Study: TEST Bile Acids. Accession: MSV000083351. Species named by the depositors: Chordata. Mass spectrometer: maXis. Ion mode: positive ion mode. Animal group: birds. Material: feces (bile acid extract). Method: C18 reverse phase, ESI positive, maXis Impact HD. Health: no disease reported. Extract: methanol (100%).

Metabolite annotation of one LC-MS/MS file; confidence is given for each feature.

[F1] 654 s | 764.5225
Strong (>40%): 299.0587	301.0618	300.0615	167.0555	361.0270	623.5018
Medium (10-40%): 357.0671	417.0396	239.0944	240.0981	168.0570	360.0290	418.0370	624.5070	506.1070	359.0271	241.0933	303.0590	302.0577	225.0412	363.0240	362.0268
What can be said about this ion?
Assigned ions: 302.0577 C15H13NO4P+, 301.0618 C16H14O4P+. Fragments are those of a phosphatidylethanolamine. Mass fits PE 38:6, C43H74NO8P, as [M+H]+. Only the total of carbons and double bonds is known.

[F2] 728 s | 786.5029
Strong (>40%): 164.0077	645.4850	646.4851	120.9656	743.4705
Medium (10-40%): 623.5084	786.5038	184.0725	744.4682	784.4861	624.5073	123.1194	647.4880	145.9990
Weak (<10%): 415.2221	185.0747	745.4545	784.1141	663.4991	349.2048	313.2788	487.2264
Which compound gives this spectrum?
Main product ions: 415.2221 C19H37NaO6P+, 164.0077 C2H8NNaO4P+, 145.9990 C4H5NO3P+. Composition C43H74NNaO8P+; not identified further.

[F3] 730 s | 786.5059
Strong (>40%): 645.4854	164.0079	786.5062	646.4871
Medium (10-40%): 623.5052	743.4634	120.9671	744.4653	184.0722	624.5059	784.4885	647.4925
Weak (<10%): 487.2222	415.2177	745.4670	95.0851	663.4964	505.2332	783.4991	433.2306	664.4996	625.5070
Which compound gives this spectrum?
Fragment formulas: 743.4634 C41H69NaO8P+, 164.0079 C2H8NNaO4P+. Composition C43H74NNaO8P+; not identified further.
